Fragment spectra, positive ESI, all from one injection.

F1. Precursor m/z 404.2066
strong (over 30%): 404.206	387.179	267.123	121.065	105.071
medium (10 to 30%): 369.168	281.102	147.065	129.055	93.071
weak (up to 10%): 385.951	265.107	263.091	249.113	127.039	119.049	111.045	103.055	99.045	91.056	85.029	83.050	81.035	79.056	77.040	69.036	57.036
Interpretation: Likely formula C22H26O6 ([M+NH4]+, ion C22H30NO6+). Retention time: 0.5 min.
Candidates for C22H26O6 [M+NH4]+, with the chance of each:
  47% Cc1ccc(C2OC3COC(c4ccc(C)cc4)OC3C(C(O)CO)O2)cc1
  6% Cc1cccc(C2OC3COC(c4cccc(C)c4)OC3C(C(O)CO)O2)c1
  5% Cc1ccccc1C1OC2COC(c3ccccc3C)OC2C(C(O)CO)O1
  4% Cc1ccc(C2OCC(C3OC(c4ccc(C)cc4)OC3C(O)CO)O2)cc1
  38% other
Peaks:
  105.071 C8H9+
  111.045 C6H7O2+
  119.049 C8H7O+
  121.065 C8H9O+
  129.055 C6H9O3+
  147.065 C6H11O4+
  267.123 C14H19O5+
  281.102 C14H17O6+
  369.168 C22H25O5+ (loss of H2O + NH3)
  387.179 C22H27O6+ (loss of NH3)
  404.206 C22H30NO6+ (precursor)

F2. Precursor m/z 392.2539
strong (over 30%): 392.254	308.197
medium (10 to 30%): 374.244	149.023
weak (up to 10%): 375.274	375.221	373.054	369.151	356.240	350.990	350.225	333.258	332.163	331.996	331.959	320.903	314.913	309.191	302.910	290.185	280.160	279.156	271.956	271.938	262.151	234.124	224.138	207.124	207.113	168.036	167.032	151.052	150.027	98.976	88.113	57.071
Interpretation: Likely formula C21H33N3O4 ([M+H]+, ion C21H34N3O4+). Likely class: Benzene and substituted derivatives. Retention time: 0.9 min.
Candidates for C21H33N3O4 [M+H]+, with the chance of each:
  12% CC(C)(C)C(=O)Nc1cc(NC(=O)C(C)(C)C)c(O)c(NC(=O)C(C)(C)C)c1 (in silico)
  88% other
Peaks:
  149.023 C8H5O3+
  207.113 C11H15N2O2+
  308.197 C16H26N3O3+ (loss of C5H8O)
  374.244 C21H32N3O3+ (loss of H2O)
  392.254 C21H34N3O4+ (precursor)

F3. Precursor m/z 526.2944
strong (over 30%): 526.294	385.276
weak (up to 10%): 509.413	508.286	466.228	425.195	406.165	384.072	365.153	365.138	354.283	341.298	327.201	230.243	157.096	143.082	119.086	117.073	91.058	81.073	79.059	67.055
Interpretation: LPE 22:6, C27H44NO7P, [M+H]+; lysophosphatidylethanolamine by its class-specific fragments. Retention time: 1.0 min.
Peaks:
  385.276 C25H37O3+
  508.286 C27H43NO6P+ (loss of H2O)
  526.294 C27H45NO7P+ (precursor)

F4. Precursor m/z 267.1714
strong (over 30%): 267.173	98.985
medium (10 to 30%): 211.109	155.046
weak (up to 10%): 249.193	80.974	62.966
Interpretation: Best structure, with high confidence: Tributyl phosphate, CCCCOP(=O)(OCCCC)OCCCC (C12H27O4P, [M+H]+). Likely class: Organic phosphoric acids and derivatives. Retention time: 1.1 min.
Candidates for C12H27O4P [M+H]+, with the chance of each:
  92% Tributyl phosphate, CCCCOP(=O)(OCCCC)OCCCC
  8% other
Peaks:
  80.974 H2O3P+
  98.985 H4O4P+
  155.046 C4H12O4P+
  211.109 C8H20O4P+ from *OP(=O)(OCCCC)OCCCC
  267.173 C12H28O4P+ (precursor)

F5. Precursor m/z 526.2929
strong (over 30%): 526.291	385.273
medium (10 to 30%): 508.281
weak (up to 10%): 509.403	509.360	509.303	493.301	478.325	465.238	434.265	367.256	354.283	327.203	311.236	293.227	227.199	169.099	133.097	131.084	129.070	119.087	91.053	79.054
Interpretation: LPE 22:6, C27H44NO7P, [M+H]+; lysophosphatidylethanolamine by its class-specific fragments. Retention time: 1.4 min.
Peaks:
  385.273 C25H37O3+
  508.281 C27H43NO6P+ (loss of H2O)
  526.291 C27H45NO7P+ (precursor)

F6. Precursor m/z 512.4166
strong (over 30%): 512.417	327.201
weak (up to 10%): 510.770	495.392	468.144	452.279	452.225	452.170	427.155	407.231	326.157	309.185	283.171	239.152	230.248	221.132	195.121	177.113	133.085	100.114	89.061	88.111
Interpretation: Likely formula C26H54O8 ([M+NH4]+, ion C26H58NO8+). Likely class: Organooxygen compounds. Retention time: 1.5 min.
Candidates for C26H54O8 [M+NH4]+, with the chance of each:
  14% Dodecylheptaglycol, CCCCCCCCCCCCOCCOCCOCCOCCOCCOCCOCCO
  7% CCCCCCCCCCC(C)OCCOCCOCCOCCOCCOCCOCCO (in silico)
  6% CCCCCCCC(CCCC)OCCOCCOCCOCCOCCOCCOCCO
  73% other
Peaks:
  89.061 C4H9O2+
  177.113 C8H17O4+
  327.201 C14H31O8+
  495.392 C26H55O8+ (loss of NH3)
  512.417 C26H58NO8+ (precursor)

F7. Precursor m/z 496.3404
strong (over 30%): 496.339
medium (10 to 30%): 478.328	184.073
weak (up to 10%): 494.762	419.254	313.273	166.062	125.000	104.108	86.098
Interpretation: LPC 16:0, C24H50NO7P, [M+H]+; lysophosphatidylcholine by its class-specific fragments. Retention time: 1.6 min.
Peaks:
  104.108 C5H14NO+
  125.000 C2H6O4P+
  184.073 C5H15NO4P+
  313.273 C19H37O3+
  478.328 C24H49NO6P+ (loss of H2O)
  496.339 C24H51NO7P+ (precursor)

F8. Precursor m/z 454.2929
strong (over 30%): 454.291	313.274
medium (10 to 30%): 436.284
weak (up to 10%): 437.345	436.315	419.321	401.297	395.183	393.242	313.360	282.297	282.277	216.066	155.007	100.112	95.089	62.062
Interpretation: LPE 16:0, C21H44NO7P, [M+H]+; lysophosphatidylethanolamine by its class-specific fragments. Retention time: 1.6 min.
Peaks:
  313.274 C19H37O3+
  393.242 C19H38O6P+ (loss of C2H7NO)
  436.284 C21H43NO6P+ (loss of H2O)
  454.291 C21H45NO7P+ (precursor)

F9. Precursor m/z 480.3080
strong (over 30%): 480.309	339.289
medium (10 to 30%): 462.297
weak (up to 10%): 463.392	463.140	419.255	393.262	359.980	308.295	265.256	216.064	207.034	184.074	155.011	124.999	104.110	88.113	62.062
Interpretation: Lipid: LPE 18:1 (C23H46NO7P, [M+H]+). Retention time: 1.8 min.
Peaks:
  88.113 C5H14N+
  308.295 C20H38NO+
  339.289 C21H39O3+
  419.255 C21H40O6P+ (loss of C2H7NO)
  462.297 C23H45NO6P+ (loss of H2O)
  480.309 C23H47NO7P+ (precursor)

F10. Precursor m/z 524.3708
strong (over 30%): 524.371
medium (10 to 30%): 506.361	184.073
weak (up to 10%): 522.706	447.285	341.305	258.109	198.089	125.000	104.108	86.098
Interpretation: Level 3: LPC 18:0 | C26H54NO7P | [M+H]+. The spectrum gives chain length, not branching or attachment site. Retention time: 2.4 min.
Peaks:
  104.108 C5H14NO+
  125.000 C2H6O4P+
  184.073 C5H15NO4P+
  198.089 C6H17NO4P+
  341.305 C21H41O3+
  506.361 C26H53NO6P+ (loss of H2O)
  524.371 C26H55NO7P+ (precursor)

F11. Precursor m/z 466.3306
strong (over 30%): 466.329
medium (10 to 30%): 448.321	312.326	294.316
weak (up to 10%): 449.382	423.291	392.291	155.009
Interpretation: Likely formula C23H48NO6P ([M+H]+, ion C23H49NO6P+). Likely class: Glycerophospholipids. Retention time: 2.8 min.
Peaks:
  294.316 C20H40N+
  312.326 C20H42NO+
  392.291 C20H43NO4P+ (loss of C3H6O2)
  448.321 C23H47NO5P+ (loss of H2O)
  466.329 C23H49NO6P+ (precursor)

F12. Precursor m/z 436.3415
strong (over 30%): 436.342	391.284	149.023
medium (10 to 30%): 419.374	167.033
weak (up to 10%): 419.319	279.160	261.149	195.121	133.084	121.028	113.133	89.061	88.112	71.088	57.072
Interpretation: Likely formula C26H42O4 ([M+NH4]+, ion C26H46NO4+). Likely class: Benzene and substituted derivatives. Retention time: 3.6 min.
Peaks:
  113.133 C8H17+
  149.023 C8H5O3+
  167.033 C8H7O4+
  279.160 C16H23O4+
  391.284 C24H39O4+ (loss of C2H7N)
  436.342 C26H46NO4+ (precursor)

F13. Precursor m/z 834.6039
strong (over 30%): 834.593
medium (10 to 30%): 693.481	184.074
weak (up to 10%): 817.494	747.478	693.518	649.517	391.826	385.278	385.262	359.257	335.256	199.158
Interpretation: phosphatidylcholine; PC 40:6; C48H84NO8P; [M+H]+. Retention time: 4.0 min.
Peaks:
  184.074 C5H15NO4P+
  359.257 C23H35O3+
  385.278 C28H35N+•
  834.593 C48H85NO8P+ (precursor)

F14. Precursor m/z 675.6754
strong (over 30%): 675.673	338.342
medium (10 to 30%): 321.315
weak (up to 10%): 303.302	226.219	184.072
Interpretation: The ion is C44H87N2O2+. Likely class: Fatty Acyls. Retention time: 4.5 min.
Peaks:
  303.302 C17H39N2O2+
  321.315 C22H41O+
  338.342 C22H44NO+
  675.673 C44H87N2O2+ (precursor)

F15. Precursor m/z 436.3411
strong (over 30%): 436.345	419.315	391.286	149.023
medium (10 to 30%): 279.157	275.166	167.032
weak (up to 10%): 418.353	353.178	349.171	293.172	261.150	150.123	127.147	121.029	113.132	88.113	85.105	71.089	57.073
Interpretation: Likely formula C26H42O4 ([M+NH4]+, ion C26H46NO4+). Retention time: 4.7 min.
Peaks:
  149.023 C8H5O3+
  391.286 C24H39O4+ (loss of C2H7N)
  419.315 C26H43O4+ (loss of NH3)
  436.345 C26H46NO4+ (precursor)

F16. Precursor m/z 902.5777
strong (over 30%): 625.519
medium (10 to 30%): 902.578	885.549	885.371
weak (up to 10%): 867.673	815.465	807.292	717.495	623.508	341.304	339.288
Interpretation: Lipid: PI 38:5 (C47H81O13P, [M+NH4]+). Sum composition; the individual chains are not resolved. Retention time: 5.3 min.
Peaks:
  885.549 C47H82O13P+ (loss of NH3)
  902.578 C47H85NO13P+ (precursor)

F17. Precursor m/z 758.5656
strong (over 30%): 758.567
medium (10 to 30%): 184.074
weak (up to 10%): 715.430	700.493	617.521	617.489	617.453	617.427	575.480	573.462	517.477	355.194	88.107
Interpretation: Level 3: PC 34:2 | C42H80NO8P | [M+H]+. Retention time: 5.3 min.
Peaks:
  184.074 C5H15NO4P+
  517.477 C31H66O3P+
  573.462 C33H66O5P+
  617.453 C34H66O7P+
  617.489 C35H70O6P+
  758.567 C42H81NO8P+ (precursor)

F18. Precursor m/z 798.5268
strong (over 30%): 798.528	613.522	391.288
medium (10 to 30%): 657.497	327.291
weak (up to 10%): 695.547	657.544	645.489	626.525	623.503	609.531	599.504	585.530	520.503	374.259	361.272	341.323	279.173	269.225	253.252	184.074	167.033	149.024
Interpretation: PS 37:4, C43H76NO10P, [M+H]+; phosphatidylserine by its class-specific fragments. Retention time: 5.6 min.
Peaks:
  149.024 C8H5O3+
  327.291 C20H39O3+
  361.272 C23H37O3+
  391.288 C27H37NO+•
  613.522 C40H69O4+
  626.525 C37H73NO4P+
  645.489 C36H70O7P+
  798.528 C43H77NO10P+ (precursor)

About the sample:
Species: Mus musculus
Material: retina
Health: diabetic
Enos background: +/+
Genotype: db/db
Title: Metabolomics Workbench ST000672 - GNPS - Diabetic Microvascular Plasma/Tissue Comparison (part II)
